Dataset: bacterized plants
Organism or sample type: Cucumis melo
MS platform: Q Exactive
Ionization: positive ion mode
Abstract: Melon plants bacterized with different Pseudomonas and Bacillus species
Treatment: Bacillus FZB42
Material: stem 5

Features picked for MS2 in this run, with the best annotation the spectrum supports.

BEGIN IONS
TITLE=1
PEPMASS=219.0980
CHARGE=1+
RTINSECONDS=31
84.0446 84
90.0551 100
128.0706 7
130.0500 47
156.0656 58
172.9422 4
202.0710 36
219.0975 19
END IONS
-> The precursor loses C5H7NO3 (pyroglutamic acid) to 90.0551. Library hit: Gamma-Glutamylalanine; C8H14N2O5; [M+H]+; CC(NC(=O)CCC(N)C(=O)O)C(=O)O. Compound class: Organic acids and derivatives / Carboxylic acids and derivatives.

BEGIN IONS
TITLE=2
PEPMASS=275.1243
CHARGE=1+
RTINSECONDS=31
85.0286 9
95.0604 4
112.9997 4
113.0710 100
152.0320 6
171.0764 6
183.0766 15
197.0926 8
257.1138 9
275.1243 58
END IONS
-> Fragment formulas: 183.0766 C8H11N2O3+, 113.0710 C5H9N2O+. Ion C11H19N2O6+, likely [M+H]+ of C11H18N2O6; structure open. Class: Organooxygen compounds. Estimated probability 0.95.
Candidates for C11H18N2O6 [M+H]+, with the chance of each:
  OCC1OC(OCCc2cnc[nH]2)C(O)C(O)C1O (in silico) (0.20)
  something else (0.80)

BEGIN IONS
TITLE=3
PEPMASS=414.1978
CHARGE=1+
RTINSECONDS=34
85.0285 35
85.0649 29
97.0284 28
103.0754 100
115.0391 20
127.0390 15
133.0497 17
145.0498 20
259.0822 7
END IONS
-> Ion C16H32NO11+, likely [M+NH4]+ of C16H28O11; structure open. Estimated probability 0.99.
Candidates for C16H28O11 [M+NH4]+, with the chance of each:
  CC(=O)CC(C)OC1OC(COC2OCC(O)C(O)C2O)C(O)C(O)C1O (in silico) (0.13)
  CCC(C)C(=O)OC1OC(COC2OCC(O)C(O)C2O)C(O)C(O)C1O (0.05)
  something else (0.82)

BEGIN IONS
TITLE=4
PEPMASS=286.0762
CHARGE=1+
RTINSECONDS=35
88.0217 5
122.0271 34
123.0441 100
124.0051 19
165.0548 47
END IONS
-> Fragment formulas: 165.0548 C9H9O3+, 123.0441 C7H7O2+, 122.0271 C3H8NO2S+. Ion C12H16NO5S+, likely [M+H]+ of C12H15NO5S; structure open. Class: Carboxylic acids and derivatives. Estimated probability 1.00.
Candidates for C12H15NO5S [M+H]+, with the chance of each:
  O=C(O)C(CS)NC(Cc1ccc(O)cc1)C(=O)O (0.13)
  NC(CSC(CC(=O)O)c1ccc(O)cc1)C(=O)O (in silico) (0.13)
  something else (0.74)

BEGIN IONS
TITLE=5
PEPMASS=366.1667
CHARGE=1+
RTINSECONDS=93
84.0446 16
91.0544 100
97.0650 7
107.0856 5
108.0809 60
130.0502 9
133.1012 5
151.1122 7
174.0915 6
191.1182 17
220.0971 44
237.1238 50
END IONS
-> Ion C17H24N3O6+, likely [M+H]+ of C17H23N3O6; structure open. Class: Carboxylic acids and derivatives. Estimated probability 0.99.
Candidates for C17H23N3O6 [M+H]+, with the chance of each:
  NC(CCC(=O)NC(CCC(=O)NCc1ccccc1)C(=O)O)C(=O)O (in silico) (0.23)
  something else (0.77)

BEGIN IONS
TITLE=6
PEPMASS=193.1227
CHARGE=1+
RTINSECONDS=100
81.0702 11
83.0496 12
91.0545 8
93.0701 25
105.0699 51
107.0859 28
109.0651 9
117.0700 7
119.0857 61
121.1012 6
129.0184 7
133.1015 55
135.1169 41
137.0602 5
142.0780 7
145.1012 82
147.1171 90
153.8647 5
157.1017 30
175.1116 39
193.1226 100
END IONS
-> The ion is C12H17O2+. Estimated probability 0.99.

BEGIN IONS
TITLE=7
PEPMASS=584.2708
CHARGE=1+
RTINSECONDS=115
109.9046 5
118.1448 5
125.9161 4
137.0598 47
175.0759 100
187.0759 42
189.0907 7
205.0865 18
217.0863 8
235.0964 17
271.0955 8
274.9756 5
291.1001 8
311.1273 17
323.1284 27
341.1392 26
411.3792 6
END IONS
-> Peaks explained: 187.0759 C12H11O2+, 175.0759 C11H11O2+, 137.0598 C8H9O2+. Ion C28H42NO12+, likely [M+NH4]+ of C28H38O12; structure open. Estimated probability 0.95.

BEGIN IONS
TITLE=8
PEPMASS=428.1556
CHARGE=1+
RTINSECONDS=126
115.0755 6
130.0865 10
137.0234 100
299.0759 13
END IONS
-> Peaks explained: 299.0759 C13H15O8+, 137.0234 C7H5O3+, 130.0865 C6H12NO2+. The ion is C19H26NO10+. Estimated probability 0.98.

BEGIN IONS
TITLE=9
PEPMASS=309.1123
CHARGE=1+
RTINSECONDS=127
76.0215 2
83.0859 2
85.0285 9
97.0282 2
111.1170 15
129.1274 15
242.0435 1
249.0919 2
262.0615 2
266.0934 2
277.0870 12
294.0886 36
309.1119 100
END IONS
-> Tentative composition C19H17O4+. Estimated probability 0.60.

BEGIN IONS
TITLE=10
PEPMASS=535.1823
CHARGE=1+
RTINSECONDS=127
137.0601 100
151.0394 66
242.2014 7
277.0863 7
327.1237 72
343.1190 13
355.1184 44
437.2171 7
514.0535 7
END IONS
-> Tentative composition C26H31O12+. Estimated probability 0.78.

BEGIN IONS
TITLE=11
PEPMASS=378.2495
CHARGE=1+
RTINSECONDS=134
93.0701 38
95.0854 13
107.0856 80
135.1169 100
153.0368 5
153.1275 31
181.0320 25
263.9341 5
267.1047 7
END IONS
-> Ion C18H36NO7+, likely [M+NH4]+ of C18H32O7; structure open. Estimated probability 0.96.

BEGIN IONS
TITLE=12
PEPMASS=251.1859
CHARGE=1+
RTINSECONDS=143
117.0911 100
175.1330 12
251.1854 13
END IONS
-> The ion is C12H27O5+. Class: Organooxygen compounds. Possibly formed in the source. Estimated probability 1.00.

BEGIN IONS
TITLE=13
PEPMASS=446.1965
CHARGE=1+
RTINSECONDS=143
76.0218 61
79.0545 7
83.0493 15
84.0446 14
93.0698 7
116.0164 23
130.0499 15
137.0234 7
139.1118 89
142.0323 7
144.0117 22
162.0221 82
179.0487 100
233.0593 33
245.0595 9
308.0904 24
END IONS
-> Main product ions: 162.0221 C5H8NO3S+, 139.1118 C9H15O+, 76.0218 C2H6NS+. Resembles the [M+H]+ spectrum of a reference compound (CC(C)=CCCC(C)=CCNC(CCC(=O)NC(CS)C(=O)NCC(=O)O)C(=O)O, m/z 444.2163); the precursor differs by +O -CH2. Formula C19H31N3O7S, [M+H]+. The scaffold is a hypothesis.

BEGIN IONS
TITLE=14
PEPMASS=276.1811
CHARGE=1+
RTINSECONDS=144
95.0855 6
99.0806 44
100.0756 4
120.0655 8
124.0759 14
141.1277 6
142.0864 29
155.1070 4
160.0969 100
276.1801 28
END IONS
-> Main product ions: 160.0969 C7H14NO3+, 142.0864 C7H12NO2+, 124.0759 C7H10NO+, 120.0655 C4H10NO3+, 99.0806 C6H11O+, 95.0855 C7H11+. The ion is C13H26NO5+. Estimated probability 0.99.

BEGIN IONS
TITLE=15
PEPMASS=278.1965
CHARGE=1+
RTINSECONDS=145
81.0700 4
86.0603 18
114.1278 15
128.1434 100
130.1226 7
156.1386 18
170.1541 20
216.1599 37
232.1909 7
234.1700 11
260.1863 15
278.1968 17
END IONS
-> Assigned ions: 216.1599 C11H22NO3+, 170.1541 C10H20NO+, 156.1386 C9H18NO+, 128.1434 C8H18N+. Ion C13H28NO5+, likely [M+H]+ of C13H27NO5; structure open. Estimated probability 0.84.

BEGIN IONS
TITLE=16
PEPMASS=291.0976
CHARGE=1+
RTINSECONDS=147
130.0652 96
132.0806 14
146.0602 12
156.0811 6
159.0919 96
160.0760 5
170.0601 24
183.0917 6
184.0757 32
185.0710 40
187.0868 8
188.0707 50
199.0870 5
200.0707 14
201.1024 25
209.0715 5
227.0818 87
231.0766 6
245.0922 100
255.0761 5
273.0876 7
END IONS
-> Peaks explained: 245.0922 C13H13N2O3+, 227.0818 C13H11N2O2+, 159.0919 C10H11N2+, 130.0652 C9H8N+. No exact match. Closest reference: 3-hydroxypropionyl tryptophan, O=C(CCO)NC(Cc1c[nH]c2ccccc12)C(=O)O ([M+H]+ 277.1183), shifted by +13.9793 (+O -H2). So [M+H]+ of C14H14N2O5. The formula is firmer than the structure.

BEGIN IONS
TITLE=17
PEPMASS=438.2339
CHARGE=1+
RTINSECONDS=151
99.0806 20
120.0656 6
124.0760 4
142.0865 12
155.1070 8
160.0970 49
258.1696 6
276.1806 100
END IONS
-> The ion is C19H36NO10+. Estimated probability 0.94.

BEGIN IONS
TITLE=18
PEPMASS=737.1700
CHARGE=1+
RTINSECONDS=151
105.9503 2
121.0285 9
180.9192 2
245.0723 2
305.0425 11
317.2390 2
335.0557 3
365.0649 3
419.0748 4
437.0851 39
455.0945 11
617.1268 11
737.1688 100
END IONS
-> Fragments: 617.1268 C30H26NaO13+, 455.0945 C21H20NaO10+, 437.0851 C21H18NaO9+. Ion C34H34NaO17+, likely [M+Na]+ of C34H34O17; structure open. Class: Flavonoids. Estimated probability 0.98.
Candidates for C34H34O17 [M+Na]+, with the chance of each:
  O=C(OCC1OC(OC2C(c3c(O)cc(O)c4c(=O)cc(-c5ccc(O)cc5)oc34)OC(CO)C(O)C2O)C(O)C(O)C1O)c1ccc(O)cc1 (in silico) (0.08)
  O=C(OCC1OC(OC2C(c3c(O)cc4oc(-c5ccc(O)cc5)cc(=O)c4c3O)OC(CO)C(O)C2O)C(O)C(O)C1O)c1ccc(O)cc1 (in silico) (0.06)
  something else (0.86)

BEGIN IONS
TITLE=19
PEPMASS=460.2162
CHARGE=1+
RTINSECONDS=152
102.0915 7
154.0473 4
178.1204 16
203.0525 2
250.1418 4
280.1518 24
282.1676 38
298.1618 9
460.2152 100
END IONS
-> Ion C19H35NNaO10+, likely [M+Na]+ of C19H35NO10; structure open. Estimated probability 0.94.

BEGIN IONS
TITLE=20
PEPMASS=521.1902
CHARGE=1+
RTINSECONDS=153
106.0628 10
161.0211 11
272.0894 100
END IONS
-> The ion is C26H30N2NaO8+. Estimated probability 0.97.

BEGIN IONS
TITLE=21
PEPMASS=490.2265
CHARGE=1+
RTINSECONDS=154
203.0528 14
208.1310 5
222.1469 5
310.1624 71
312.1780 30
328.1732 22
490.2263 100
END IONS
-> Ion C20H37NNaO11+, likely [M+Na]+ of C20H37NO11; structure open. Estimated probability 0.93.

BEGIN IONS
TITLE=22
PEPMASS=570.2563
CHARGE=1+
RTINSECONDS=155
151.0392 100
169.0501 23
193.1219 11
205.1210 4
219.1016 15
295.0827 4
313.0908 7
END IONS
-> Fragments: 219.1016 C13H15O3+, 193.1219 C12H17O2+, 169.0501 C8H9O4+, 151.0392 C8H7O3+. Ion C27H40NO12+, likely [M+NH4]+ of C27H36O12; structure open. Class: Tannins. Estimated probability 0.96.
Candidates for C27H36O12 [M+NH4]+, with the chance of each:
  COc1cc(C(=O)OCC2OC(OC(C)C=CC3(O)C4(C)COC3(C)CC(=O)C4)C(O)C(O)C2O)ccc1O (in silico) (0.20)
  something else (0.80)

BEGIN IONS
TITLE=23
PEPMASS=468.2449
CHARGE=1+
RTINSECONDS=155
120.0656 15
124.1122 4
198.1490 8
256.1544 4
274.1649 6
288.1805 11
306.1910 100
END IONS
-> The ion is C20H38NO11+. Estimated probability 0.99.

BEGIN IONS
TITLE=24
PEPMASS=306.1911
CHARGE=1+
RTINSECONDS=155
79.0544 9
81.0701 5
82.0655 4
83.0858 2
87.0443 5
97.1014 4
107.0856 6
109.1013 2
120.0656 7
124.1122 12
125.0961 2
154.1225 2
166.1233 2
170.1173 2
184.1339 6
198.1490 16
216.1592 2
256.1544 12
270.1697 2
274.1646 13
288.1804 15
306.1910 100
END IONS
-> Tentative composition C14H28NO6+. Estimated probability 0.60. Co-elutes with 23, which gives this ion as a fragment: possibly formed in the source.

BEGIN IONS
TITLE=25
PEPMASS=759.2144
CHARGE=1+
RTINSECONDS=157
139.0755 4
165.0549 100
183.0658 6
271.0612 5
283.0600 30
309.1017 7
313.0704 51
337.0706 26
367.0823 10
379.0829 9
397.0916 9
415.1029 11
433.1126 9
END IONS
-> Ion C36H39O18+, likely [M+H]+ of C36H38O18; structure open. Class: Tannins. Estimated probability 1.00.
